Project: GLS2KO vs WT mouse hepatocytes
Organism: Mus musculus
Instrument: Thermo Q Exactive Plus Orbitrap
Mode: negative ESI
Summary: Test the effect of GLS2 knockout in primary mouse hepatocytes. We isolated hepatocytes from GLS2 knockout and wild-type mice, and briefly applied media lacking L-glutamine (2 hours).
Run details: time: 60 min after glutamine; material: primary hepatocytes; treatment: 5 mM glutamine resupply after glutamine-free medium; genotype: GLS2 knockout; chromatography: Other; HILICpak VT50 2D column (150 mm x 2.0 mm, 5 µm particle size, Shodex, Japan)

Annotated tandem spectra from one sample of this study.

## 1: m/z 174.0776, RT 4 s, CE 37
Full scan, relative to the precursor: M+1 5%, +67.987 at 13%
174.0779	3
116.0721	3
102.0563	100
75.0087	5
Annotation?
Likely formula C7H13NO4 ([M-H]-, ion C7H12NO4-). Class: Carboxylic acids and derivatives.
Peak formulas, by exact mass: 75.0087 C2H3O3- (loss of C5H9NO); 102.0563 C4H8NO2- (loss of C3H4O2); 174.0779 C7H12NO4- precursor

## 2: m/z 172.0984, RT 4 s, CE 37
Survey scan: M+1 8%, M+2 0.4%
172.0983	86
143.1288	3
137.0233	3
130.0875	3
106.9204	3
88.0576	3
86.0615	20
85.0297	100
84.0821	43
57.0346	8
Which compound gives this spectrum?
Composition C8H14NO3-; not identified further.
Peak formulas, by exact mass: 57.0346 C3H5O-; 84.0821 C5H10N- (loss of C3H4O3); 85.0297 C4H5O2- (loss of C4H9NO); 86.0615 C4H8NO- (loss of C4H6O2); 172.0983 C8H14NO3- precursor

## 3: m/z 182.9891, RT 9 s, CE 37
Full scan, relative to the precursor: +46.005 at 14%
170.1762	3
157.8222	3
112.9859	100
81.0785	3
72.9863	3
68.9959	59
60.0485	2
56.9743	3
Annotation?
Composition C3HF6O2-; not identified further. Class: Organooxygen compounds.
Peak formulas, by exact mass: 68.9959 CF3-; 112.9859 C2F3O2- (loss of CHF3)

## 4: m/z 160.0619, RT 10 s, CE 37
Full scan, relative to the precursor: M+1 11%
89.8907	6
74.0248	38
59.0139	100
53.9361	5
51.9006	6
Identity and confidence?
Likely formula C6H11NO4 ([M-H]-, ion C6H10NO4-).
Peak formulas, by exact mass: 59.0139 C2H3O2-; 74.0248 C2H4NO2- (loss of C4H6O2)
Chance of each structure for C6H11NO4 [M-H]-: 0.46 O-Acetyl-L-homoserine, CC(=O)OCCC(N)C(=O)O; 0.54 something else

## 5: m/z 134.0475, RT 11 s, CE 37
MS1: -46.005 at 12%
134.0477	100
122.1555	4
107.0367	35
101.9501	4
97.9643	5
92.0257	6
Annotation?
Composition C5H4N5-; not identified further.
Peak formulas, by exact mass: 92.0257 C4H2N3- (loss of CH2N2); 107.0367 C4H3N4- (loss of HCN); 134.0477 C5H4N5- precursor

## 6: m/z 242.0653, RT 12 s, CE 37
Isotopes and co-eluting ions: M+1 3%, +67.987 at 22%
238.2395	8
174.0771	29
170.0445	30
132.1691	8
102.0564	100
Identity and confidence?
Composition C8H13NNaO6-; not identified further. Another ion of the same compound would help confirm this.
Peak formulas, by exact mass: 102.0564 C4H8NO2-; 170.0445 C5H9NNaO4- (loss of C3H4O2); 174.0771 C7H12NO4- (loss of CHNaO2)

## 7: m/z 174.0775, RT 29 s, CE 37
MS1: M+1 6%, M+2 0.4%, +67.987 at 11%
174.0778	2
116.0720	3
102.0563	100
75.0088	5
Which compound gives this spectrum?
Likely formula C7H13NO4 ([M-H]-, ion C7H12NO4-). Class: Carboxylic acids and derivatives.
Peak formulas, by exact mass: 75.0088 C2H3O3- (loss of C5H9NO); 102.0563 C4H8NO2- (loss of C3H4O2); 174.0778 C7H12NO4- precursor

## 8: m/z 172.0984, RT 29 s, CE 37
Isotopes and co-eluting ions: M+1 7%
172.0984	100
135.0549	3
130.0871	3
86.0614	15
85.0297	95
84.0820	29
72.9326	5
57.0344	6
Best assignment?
Likely formula C8H15NO3 ([M-H]-, ion C8H14NO3-).
Peak formulas, by exact mass: 57.0344 C3H5O-; 84.0820 C5H10N- (loss of C3H4O3); 85.0297 C4H5O2- (loss of C4H9NO); 86.0614 C4H8NO- (loss of C4H6O2); 172.0984 C8H14NO3- precursor
Chance of each structure for C8H15NO3 [M-H]-: 0.33 CC(C)(C(=O)O)N1CCOCC1; 0.67 something else

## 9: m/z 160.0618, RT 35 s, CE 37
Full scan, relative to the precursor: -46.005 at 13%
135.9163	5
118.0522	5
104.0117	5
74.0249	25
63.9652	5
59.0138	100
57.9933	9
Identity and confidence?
Composition C6H10NO4-; not identified further.
Peak formulas, by exact mass: 57.9933 CNO2-; 59.0138 C2H3O2-; 74.0249 C2H4NO2- (loss of C4H6O2); 118.0522 C4H8NO3- (loss of C2H2O)

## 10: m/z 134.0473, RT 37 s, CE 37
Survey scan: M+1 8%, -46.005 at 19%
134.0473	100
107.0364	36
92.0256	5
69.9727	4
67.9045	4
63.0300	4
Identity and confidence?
Composition C5H4N5-; not identified further.
Peak formulas, by exact mass: 92.0256 C4H2N3- (loss of CH2N2); 107.0364 C4H3N4- (loss of HCN); 134.0473 C5H4N5- precursor

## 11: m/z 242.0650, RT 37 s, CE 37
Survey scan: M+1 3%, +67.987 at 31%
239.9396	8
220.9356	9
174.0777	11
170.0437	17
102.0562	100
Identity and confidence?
Likely formula C7H13NO4 ([M-H+HCOONa]-, ion C8H13NNaO6-). Another ion of the same compound would help confirm this.
Peak formulas, by exact mass: 102.0562 C4H8NO2-; 170.0437 C5H9NNaO4- (loss of C3H4O2); 174.0777 C7H12NO4- (loss of CHNaO2)

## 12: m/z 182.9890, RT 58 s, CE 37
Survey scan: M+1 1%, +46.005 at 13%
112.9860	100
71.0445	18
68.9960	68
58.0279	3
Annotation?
Composition C3HF6O2-; not identified further.
Peak formulas, by exact mass: 68.9960 CF3-; 112.9860 C2F3O2- (loss of CHF3)

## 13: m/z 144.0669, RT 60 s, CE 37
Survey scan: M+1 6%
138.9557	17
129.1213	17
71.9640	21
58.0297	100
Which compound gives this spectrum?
Likely formula C6H11NO3 ([M-H]-, ion C6H10NO3-).
Peak formulas, by exact mass: 58.0297 C2H4NO- (loss of C4H6O2)
Chance of each structure for C6H11NO3 [M-H]-: 0.37 4-acetamidobutanoate, CC(=O)NCCCC(=O)O; 0.63 something else

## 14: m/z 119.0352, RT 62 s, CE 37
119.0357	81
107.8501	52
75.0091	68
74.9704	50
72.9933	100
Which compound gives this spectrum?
Composition C4H7O4-; not identified further.
Peak formulas, by exact mass: 72.9933 C2HO3- (loss of C2H6O); 75.0091 C2H3O3- (loss of C2H4O); 119.0357 C4H7O4- precursor

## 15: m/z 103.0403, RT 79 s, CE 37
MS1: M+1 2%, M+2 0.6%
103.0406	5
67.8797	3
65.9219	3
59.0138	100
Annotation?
Composition C4H7O3-; not identified further.
Peak formulas, by exact mass: 59.0138 C2H3O2- (loss of C2H4O); 103.0406 C4H7O3- precursor

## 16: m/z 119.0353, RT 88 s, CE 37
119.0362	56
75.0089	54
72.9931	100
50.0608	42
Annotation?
Composition C4H7O4-; not identified further.
Peak formulas, by exact mass: 72.9931 C2HO3- (loss of C2H6O); 75.0089 C2H3O3- (loss of C2H4O); 119.0362 C4H7O4- precursor

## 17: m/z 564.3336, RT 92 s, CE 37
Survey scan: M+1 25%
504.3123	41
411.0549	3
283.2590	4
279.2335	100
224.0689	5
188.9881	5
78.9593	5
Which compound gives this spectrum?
lysophosphatidylcholine; LPC 18:2; C26H50NO7P; [M+HCOO]-.
Peak formulas, by exact mass: 78.9593 O3P-; 224.0689 C7H15NO5P-; 279.2335 C18H31O2-; 504.3123 C25H47NO7P- (loss of C2H4O2)

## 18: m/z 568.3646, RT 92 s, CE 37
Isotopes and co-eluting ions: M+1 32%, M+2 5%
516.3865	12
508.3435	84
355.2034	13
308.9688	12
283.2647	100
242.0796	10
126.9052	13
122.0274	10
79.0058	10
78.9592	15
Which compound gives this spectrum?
Lipid: LPC 18:0 (C26H54NO7P, [M+HCOO]-). The spectrum gives chain length, not branching or attachment site.
Peak formulas, by exact mass: 78.9592 O3P-; 242.0796 C7H17NO6P-; 283.2647 C18H35O2-; 508.3435 C25H51NO7P- (loss of C2H4O2)

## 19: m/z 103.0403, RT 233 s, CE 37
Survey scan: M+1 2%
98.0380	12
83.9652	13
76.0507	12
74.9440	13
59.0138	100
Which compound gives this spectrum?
Composition C4H7O3-; not identified further.
Peak formulas, by exact mass: 59.0138 C2H3O2- (loss of C2H4O)

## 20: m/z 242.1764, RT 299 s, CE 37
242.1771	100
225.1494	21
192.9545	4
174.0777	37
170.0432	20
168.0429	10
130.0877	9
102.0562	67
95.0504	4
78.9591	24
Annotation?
Likely formula C13H25NO3 ([M-H]-, ion C13H24NO3-).
Peak formulas, by exact mass: 95.0504 C6H7O-; 102.0562 C4H8NO2-; 130.0877 C6H12NO2-; 225.1494 C13H21O3- (loss of NH3); 242.1771 C13H24NO3- precursor

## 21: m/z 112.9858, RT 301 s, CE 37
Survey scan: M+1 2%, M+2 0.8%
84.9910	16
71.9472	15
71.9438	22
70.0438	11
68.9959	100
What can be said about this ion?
Likely formula C2HF3O2 ([M-H]-, ion C2F3O2-). Class: Carboxylic acids and derivatives.
Peak formulas, by exact mass: 68.9959 CF3- (loss of CO2); 84.9910 CF3O- (loss of CO)
Chance of each structure for C2HF3O2 [M-H]-: 0.42 Trifluoroacetic acid, O=C(O)C(F)(F)F; 0.22 2,2-difluoro-2-hydroxyacetyl fluoride, O=C(F)C(O)(F)F; 0.36 something else

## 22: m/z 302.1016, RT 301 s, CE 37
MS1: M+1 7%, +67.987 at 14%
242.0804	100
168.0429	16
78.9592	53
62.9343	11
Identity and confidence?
Composition C9H21NO8P-; not identified further. Class: Organic phosphoric acids and derivatives.
Peak formulas, by exact mass: 78.9592 O3P-; 168.0429 C4H11NO4P-; 242.0804 C7H17NO6P- (loss of C2H4O2)
Chance of each structure: 0.28 Glycero-3-phosphocholine, C[N+](C)(C)CCOP(=O)([O-])OCC(O)CO as [M+HCOO]-; 0.09 CN(C)CCOP(=O)(O)OCC(O)CO as [M+CH3COO]-; 0.05 beta-glycerylphosphocholine, C[N+](C)(C)CCOP(=O)([O-])OC(CO)CO as [M+HCOO]-; 0.58 something else

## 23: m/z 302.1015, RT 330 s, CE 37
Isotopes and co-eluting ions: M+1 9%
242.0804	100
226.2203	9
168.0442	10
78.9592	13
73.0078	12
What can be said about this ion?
Composition C9H21NO8P-; not identified further. Class: Organic phosphoric acids and derivatives.
Peak formulas, by exact mass: 78.9592 O3P-; 168.0442 C4H11NO4P-; 242.0804 C7H17NO6P- (loss of C2H4O2)
Chance of each structure: 0.28 Glycero-3-phosphocholine, C[N+](C)(C)CCOP(=O)([O-])OCC(O)CO as [M+HCOO]-; 0.09 CN(C)CCOP(=O)(O)OCC(O)CO as [M+CH3COO]-; 0.05 beta-glycerylphosphocholine, C[N+](C)(C)CCOP(=O)([O-])OC(CO)CO as [M+HCOO]-; 0.58 something else

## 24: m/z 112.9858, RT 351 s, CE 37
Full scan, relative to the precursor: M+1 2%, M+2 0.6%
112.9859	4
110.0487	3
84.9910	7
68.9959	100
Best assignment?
Likely formula C2HF3O2 ([M-H]-, ion C2F3O2-). Class: Carboxylic acids and derivatives.
Peak formulas, by exact mass: 68.9959 CF3- (loss of CO2); 84.9910 CF3O- (loss of CO); 112.9859 C2F3O2- precursor
Chance of each structure for C2HF3O2 [M-H]-: 0.48 Trifluoroacetic acid, O=C(O)C(F)(F)F; 0.15 2,2-difluoro-2-hydroxyacetyl fluoride, O=C(F)C(O)(F)F; 0.03 fluoro 2,2-difluoroacetate, O=C(OF)C(F)F; 0.34 something else

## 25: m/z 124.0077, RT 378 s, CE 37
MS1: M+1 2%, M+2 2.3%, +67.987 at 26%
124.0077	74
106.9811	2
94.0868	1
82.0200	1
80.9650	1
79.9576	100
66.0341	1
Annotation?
[M-H]- of C2H7NO3S: Taurine, NCCS(=O)(=O)O. Class: Organic sulfonic acids and derivatives.
Chance of each structure for C2H7NO3S [M-H]-: 0.97 Taurine, NCCS(=O)(=O)O; 0.03 something else

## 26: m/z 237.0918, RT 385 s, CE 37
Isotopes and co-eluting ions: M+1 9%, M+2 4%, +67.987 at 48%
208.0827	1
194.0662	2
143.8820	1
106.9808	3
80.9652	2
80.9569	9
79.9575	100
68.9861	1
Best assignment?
[M-H]- of C8H18N2O4S: 4-(2-Hydroxyethyl)-1-piperazineethanesulfonic acid, O=S(=O)(O)CCN1CCN(CCO)CC1. Class: Diazinanes.
Chance of each structure for C8H18N2O4S [M-H]-: 0.94 4-(2-Hydroxyethyl)-1-piperazineethanesulfonic acid, O=S(=O)(O)CCN1CCN(CCO)CC1; 0.06 something else

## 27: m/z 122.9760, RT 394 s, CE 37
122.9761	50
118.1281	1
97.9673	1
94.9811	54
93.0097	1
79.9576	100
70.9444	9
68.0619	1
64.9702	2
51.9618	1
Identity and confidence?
Likely formula C2H4O4S ([M-H]-, ion C2H3O4S-).
Peak formulas, by exact mass: 94.9811 CH3O3S- (loss of CO); 122.9761 C2H3O4S- precursor
Chance of each structure for C2H4O4S [M-H]-: 0.48 Sulfoacetaldehyde, O=CCS(=O)(=O)O; 0.04 oxirane-2-sulfonic acid, O=S(=O)(O)C1CO1; 0.48 something else

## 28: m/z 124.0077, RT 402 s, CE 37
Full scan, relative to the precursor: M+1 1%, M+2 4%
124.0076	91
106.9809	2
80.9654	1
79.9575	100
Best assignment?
[M-H]- of C2H7NO3S: Taurine, NCCS(=O)(=O)O. Class: Organic sulfonic acids and derivatives.
Chance of each structure for C2H7NO3S [M-H]-: 0.97 Taurine, NCCS(=O)(=O)O; 0.03 something else

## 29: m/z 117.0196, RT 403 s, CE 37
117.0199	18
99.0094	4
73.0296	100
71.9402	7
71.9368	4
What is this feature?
Likely formula C4H6O4 ([M-H]-, ion C4H5O4-).
Peak formulas, by exact mass: 73.0296 C3H5O2- (loss of CO2); 99.0094 C4H3O3- (loss of H2O); 117.0199 C4H5O4- precursor
Chance of each structure for C4H6O4 [M-H]-: 0.49 Succinic acid, O=C(O)CCC(=O)O; 0.04 3-Methoxy-3-oxopropanoic acid, COC(=O)CC(=O)O; 0.03 CC(O)C(=O)C(=O)O; 0.44 something else

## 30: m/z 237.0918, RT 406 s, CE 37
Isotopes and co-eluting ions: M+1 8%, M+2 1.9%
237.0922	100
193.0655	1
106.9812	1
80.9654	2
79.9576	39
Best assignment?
[M-H]- of C8H18N2O4S: 4-(2-Hydroxyethyl)-1-piperazineethanesulfonic acid, O=S(=O)(O)CCN1CCN(CCO)CC1. Class: Diazinanes.
Peak formulas, by exact mass: 80.9654 HO3S-; 237.0922 C8H17N2O4S- precursor
Chance of each structure for C8H18N2O4S [M-H]-: 0.94 4-(2-Hydroxyethyl)-1-piperazineethanesulfonic acid, O=S(=O)(O)CCN1CCN(CCO)CC1; 0.06 something else
